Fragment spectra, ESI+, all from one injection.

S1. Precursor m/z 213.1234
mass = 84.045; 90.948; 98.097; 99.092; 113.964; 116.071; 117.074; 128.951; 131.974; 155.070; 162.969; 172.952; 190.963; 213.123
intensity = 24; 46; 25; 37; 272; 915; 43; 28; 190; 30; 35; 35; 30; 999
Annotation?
Composition C10H17N2O3+; not identified further. Class: Carboxylic acids and derivatives. May be an in-source fragment. Elutes at 27 s.
Assigned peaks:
- 213.123 C10H17N2O3+ precursor
- 116.071 C5H10NO2+
- 99.092 C5H11N2+

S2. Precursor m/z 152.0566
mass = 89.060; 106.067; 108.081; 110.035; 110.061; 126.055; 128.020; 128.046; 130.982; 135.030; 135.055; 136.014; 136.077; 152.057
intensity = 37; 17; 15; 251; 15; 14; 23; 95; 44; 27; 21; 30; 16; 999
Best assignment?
Composition C5H6N5O+; not identified further. Elutes at 28 s.
Assigned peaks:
- 152.057 C5H6N5O+ precursor
- 135.030 C5H3N4O+
- 110.035 C4H4N3O+

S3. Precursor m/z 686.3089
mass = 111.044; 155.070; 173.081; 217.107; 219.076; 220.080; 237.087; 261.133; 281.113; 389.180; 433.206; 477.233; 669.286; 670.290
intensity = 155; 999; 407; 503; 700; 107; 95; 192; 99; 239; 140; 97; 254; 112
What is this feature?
Formula only (level 4): ion C36H41FN7O6+; adduct uncertain. Elutes at 277 s.
Assigned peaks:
- 669.286 C36H38FN6O6+
- 281.113 C13H17N2O5+
- 219.076 C11H11N2O3+
- 111.044 C6H7O2+

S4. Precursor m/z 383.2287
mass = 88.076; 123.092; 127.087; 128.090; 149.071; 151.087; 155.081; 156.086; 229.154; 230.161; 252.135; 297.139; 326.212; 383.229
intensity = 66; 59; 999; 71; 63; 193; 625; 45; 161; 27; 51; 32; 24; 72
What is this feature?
C18H31N4O5+; most likely C18H30N4O5 as [M+H]+. No structure assigned. Class: Polypeptides. Elutes at 109 s.
Structure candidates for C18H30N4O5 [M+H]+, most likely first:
- CC(C)CC(NC(=O)C1CCCN1C(=O)C1CCCN1C(=O)CN)C(=O)O (in silico), p=0.08
- CCC(C)C(NC(=O)C1CCCN1C(=O)C1CCCN1C(=O)CN)C(=O)O (in silico), p=0.08
- other, p=0.84
Assigned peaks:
- 383.229 C18H31N4O5+ precursor
- 252.135 C12H18N3O3+
- 229.154 C11H21N2O3+
- 151.087 C8H11N2O+
- 149.071 C8H9N2O+
- 127.087 C6H11N2O+
- 123.092 C7H11N2+
- 88.076 C4H10NO+

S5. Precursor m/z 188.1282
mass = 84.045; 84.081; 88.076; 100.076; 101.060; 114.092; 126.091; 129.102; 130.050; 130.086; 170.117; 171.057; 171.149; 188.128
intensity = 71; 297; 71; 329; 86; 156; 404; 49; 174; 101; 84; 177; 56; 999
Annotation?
C9H18NO3+; most likely C9H17NO3 as [M+H]+. No structure assigned. Elutes at 25 s.
Assigned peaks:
- 188.128 C9H18NO3+ precursor
- 170.117 C9H16NO2+
- 130.086 C6H12NO2+
- 130.050 C5H8NO3+
- 126.091 C7H12NO+
- 114.092 C6H12NO+
- 101.060 C5H9O2+
- 100.076 C5H10NO+
- 88.076 C4H10NO+
- 84.081 C5H10N+
- 84.045 C4H6NO+

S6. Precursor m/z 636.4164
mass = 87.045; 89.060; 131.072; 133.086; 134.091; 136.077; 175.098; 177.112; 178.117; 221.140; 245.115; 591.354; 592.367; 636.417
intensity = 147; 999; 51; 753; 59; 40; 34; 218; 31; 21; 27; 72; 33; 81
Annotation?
C28H62NO14+; most likely C28H58O14 as [M+NH4]+. No structure assigned. Class: Organooxygen compounds. Elutes at 161 s.
Structure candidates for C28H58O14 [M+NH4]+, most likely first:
- CCOCCOCCOCCOCCOCCOCCOCCOCCOCCOCCOCCOCCOCCO, p=0.19
- OCCOCCOCCOCCOCCOCCOCCCCOCCOCCOCCOCCOCCOCCO (in silico), p=0.13
- other, p=0.68
Assigned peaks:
- 636.417 C28H62NO14+ precursor
- 177.112 C8H17O4+
- 89.060 C4H9O2+
- 87.045 C4H7O2+

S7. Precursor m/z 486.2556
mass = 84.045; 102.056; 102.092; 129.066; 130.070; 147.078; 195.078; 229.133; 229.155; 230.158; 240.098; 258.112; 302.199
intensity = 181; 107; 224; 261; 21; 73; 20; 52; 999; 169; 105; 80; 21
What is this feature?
Composition C21H36N5O8+; not identified further. Elutes at 94 s.
Assigned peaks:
- 240.098 C10H14N3O4+
- 229.155 C11H21N2O3+
- 229.133 C14H17N2O+
- 129.066 C5H9N2O2+
- 102.092 C5H12NO+
- 84.045 C4H6NO+

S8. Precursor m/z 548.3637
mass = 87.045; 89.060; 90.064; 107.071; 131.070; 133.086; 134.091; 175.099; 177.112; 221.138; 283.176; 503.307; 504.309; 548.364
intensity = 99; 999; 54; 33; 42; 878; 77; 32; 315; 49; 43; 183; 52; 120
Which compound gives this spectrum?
C24H54NO12+; most likely C24H50O12 as [M+NH4]+. No structure assigned. Class: Organooxygen compounds. Elutes at 148 s.
Structure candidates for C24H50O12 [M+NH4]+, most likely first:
- CCOCCOCCOCCOCCOCCOCCOCCOCCOCCOCCOCCO (in silico), p=0.13
- other, p=0.87
Assigned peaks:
- 548.364 C24H54NO12+ precursor
- 503.307 C22H47O12+
- 283.176 C12H27O7+
- 221.138 C10H21O5+
- 177.112 C8H17O4+
- 131.070 C6H11O3+
- 89.060 C4H9O2+
- 87.045 C4H7O2+

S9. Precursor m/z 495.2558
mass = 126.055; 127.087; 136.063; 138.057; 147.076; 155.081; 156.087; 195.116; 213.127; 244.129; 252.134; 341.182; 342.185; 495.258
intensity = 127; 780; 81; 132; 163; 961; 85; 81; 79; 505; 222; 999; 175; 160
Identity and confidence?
C22H35N6O7+; most likely C22H34N6O7 as [M+H]+. No structure assigned. Class: Polypeptides. Elutes at 27 s.
Structure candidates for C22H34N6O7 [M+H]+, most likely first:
- NCC(=O)N1CCCC1C(=O)N1CCCC1C(=O)N1CCCC1C(=O)NC(CCC(N)=O)C(=O)O (in silico), p=0.23
- other, p=0.77
Assigned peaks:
- 495.258 C22H35N6O7+ precursor
- 341.182 C15H25N4O5+
- 244.129 C10H18N3O4+
- 147.076 C5H11N2O3+
- 127.087 C6H11N2O+
- 126.055 C6H8NO2+

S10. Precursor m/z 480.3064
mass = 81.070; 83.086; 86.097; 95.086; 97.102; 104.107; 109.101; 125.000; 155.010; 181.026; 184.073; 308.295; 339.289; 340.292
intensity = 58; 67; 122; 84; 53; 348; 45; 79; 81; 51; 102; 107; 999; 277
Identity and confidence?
Composition C23H47NO7P+; not identified further. Class: Glycerophospholipids. Elutes at 375 s.
Assigned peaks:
- 339.289 C21H39O3+
- 308.295 C20H38NO+
- 184.073 C5H15NO4P+
- 181.026 C5H10O5P+
- 155.010 C3H8O5P+
- 125.000 C2H6O4P+
- 109.101 C8H13+
- 104.107 C5H14NO+
- 97.102 C7H13+
- 95.086 C7H11+
- 86.097 C5H12N+
- 83.086 C6H11+
- 81.070 C6H9+

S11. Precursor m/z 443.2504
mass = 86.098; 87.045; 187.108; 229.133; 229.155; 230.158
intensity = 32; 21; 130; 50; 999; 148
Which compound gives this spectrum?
C20H35N4O7+; most likely C20H34N4O7 as [M+H]+. No structure assigned. Elutes at 136 s.
Structure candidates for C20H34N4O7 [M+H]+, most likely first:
- CC(C)CC(NC(=O)C1CCCN1C(=O)C(NC(=O)C(N)CC(=O)O)C(C)C)C(=O)O (in silico), p=0.07
- CCC(C)C(NC(=O)C1CCCN1C(=O)C(NC(=O)C(N)CC(=O)O)C(C)C)C(=O)O (in silico), p=0.04
- other, p=0.89
Assigned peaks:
- 229.155 C11H21N2O3+
- 229.133 C14H17N2O+
- 187.108 C8H15N2O3+

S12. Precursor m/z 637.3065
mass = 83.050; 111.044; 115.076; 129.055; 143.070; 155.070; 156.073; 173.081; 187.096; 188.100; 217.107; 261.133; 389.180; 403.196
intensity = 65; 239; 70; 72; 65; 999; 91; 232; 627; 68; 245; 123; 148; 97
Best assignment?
C29H49O15+; most likely C29H48O15 as [M+H]+. No structure assigned. Elutes at 282 s.
Structure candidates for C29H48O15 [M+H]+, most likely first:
- COC(=O)CCCCC(=O)OCCOCCOC(=O)CCCCC(=O)OCCOCCOC(=O)CCCCC(=O)OCCO (in silico), p=0.13
- other, p=0.87
Assigned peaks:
- 403.196 C19H31O9+
- 389.180 C18H29O9+
- 261.133 C12H21O6+
- 217.107 C10H17O5+
- 187.096 C9H15O4+
- 143.070 C7H11O3+
- 129.055 C6H9O3+
- 115.076 C6H11O2+
- 111.044 C6H7O2+
- 83.050 C5H7O+

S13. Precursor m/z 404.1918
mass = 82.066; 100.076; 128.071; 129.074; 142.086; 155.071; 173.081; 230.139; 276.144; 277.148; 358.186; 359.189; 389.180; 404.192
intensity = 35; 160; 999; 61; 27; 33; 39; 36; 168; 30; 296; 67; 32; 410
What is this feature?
Best ion formula, uncertain: C18H30NO9+. Elutes at 120 s.
Assigned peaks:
- 404.192 C18H30NO9+ precursor
- 358.186 C17H28NO7+
- 276.144 C12H22NO6+
- 128.071 C6H10NO2+
- 100.076 C5H10NO+

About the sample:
Organism: Homo sapiens
MS platform: Q Exactive
Preparation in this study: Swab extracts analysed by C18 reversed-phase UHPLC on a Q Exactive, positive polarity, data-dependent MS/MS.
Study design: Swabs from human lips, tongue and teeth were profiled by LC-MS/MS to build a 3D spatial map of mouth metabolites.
Material: mouth swab
Method: C18 RP-UHPLC, Q Exactive, positive mode
Title: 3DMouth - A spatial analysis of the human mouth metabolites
